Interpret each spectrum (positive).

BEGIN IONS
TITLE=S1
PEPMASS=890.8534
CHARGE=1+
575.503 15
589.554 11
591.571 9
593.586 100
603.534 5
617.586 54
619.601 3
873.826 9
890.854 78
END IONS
Tentative composition C57H112NO5+. It comes off at 682 s.

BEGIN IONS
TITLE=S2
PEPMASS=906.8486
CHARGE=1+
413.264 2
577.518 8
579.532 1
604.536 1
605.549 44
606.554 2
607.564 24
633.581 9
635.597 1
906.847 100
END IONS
triacylglycerol; TG 54:1; C57H108O6; [M+NH4]+. It comes off at 670 s.

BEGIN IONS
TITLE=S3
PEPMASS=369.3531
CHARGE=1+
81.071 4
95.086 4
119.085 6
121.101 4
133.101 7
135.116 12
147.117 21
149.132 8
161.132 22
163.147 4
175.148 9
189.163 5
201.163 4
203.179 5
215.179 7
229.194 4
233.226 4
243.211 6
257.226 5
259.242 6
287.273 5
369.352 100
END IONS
The ion is C27H45+. Class: Steroids and steroid derivatives. Estimated probability 1.00. It comes off at 658 s.

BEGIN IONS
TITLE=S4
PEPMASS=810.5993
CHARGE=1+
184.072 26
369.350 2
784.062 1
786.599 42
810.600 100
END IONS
Lipid: PC 38:4 (C46H84NO8P, [M+H]+). It comes off at 674 s.

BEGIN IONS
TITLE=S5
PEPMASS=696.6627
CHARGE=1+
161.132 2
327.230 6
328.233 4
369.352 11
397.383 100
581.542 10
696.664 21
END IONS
SE 29:1/18:1, CCCCCCCCC=CCCCCCCCC(=O)OC1CCC2(C)C(=CCC3C2CCC2(C)C(C(C)CCC(CC)C(C)C)CCC32)C1 or a close isomer (C47H82O2, [M+NH4]+). Class: Steroids and steroid derivatives. Estimated probability 0.96. It comes off at 680 s.
Ranked candidates for C47H82O2 [M+NH4]+: SE 29:1/18:1, CCCCCCCCC=CCCCCCCCC(=O)OC1CCC2(C)C(=CCC3C2CCC2(C)C(C(C)CCC(CC)C(C)C)CCC32)C1 28% | none of these 72%

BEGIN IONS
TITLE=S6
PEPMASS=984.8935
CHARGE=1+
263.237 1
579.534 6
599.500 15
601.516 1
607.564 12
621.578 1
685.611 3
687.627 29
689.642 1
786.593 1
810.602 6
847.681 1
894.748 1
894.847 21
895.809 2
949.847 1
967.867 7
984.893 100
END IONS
The ion is C63H118NO6+. Class: Glycerolipids. Estimated probability 0.92. It comes off at 675 s.

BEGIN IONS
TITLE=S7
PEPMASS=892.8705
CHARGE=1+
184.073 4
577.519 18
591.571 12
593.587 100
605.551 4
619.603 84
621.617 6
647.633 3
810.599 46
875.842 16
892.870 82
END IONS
Tentative composition C57H114NO5+. It comes off at 694 s.

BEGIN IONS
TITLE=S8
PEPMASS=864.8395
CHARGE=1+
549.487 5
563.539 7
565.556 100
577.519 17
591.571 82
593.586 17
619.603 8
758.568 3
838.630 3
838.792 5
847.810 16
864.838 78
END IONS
Tentative composition C55H110NO5+. It comes off at 677 s.

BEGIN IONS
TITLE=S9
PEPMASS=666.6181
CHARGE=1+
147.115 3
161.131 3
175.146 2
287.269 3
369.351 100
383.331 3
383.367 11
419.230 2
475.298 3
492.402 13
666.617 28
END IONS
CE 18:2, C45H76O2, [M+NH4]+; cholesteryl ester by its class-specific fragments. It comes off at 674 s.

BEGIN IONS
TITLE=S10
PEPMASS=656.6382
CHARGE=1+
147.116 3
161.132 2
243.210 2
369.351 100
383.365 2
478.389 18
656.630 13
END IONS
[M+NH4]+ of CE 17:0, C44H78O2. Estimated probability 0.91. It comes off at 676 s.

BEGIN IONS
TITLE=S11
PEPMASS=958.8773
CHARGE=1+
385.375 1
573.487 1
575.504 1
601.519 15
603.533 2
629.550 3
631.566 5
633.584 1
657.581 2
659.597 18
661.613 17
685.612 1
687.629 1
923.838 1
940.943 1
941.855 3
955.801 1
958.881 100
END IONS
triacylglycerol; TG 58:3; C61H112O6; [M+NH4]+. Only the total of carbons and double bonds is known. It comes off at 672 s.

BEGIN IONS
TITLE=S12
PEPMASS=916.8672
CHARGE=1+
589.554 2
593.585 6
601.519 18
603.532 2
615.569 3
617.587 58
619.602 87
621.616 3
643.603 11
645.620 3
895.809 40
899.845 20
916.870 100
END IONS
Tentative composition C59H114NO5+. It comes off at 682 s.

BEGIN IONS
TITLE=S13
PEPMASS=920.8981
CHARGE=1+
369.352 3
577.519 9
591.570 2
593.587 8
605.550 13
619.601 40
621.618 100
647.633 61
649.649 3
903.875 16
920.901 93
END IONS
Tentative composition C59H118NO5+. It comes off at 713 s.

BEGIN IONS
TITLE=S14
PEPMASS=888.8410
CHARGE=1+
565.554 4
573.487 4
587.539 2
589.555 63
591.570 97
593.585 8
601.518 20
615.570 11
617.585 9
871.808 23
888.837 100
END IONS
Tentative composition C57H110NO5+. It comes off at 667 s.

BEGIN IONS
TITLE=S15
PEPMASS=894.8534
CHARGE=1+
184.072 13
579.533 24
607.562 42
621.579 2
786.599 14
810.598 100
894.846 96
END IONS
Level 3: TG 53:0 | C56H108O6 | [M+NH4]+. It comes off at 675 s.

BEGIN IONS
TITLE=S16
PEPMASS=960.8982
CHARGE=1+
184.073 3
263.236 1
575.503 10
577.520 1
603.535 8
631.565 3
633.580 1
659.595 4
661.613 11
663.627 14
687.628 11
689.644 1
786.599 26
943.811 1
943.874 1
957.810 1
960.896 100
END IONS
Lipid: TG 58:2 (C61H114O6, [M+NH4]+). It comes off at 685 s.

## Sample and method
Source: Mus musculus
This injection: time: 10 months; treatment: maternal control diet, no BPA; material: plasma
Data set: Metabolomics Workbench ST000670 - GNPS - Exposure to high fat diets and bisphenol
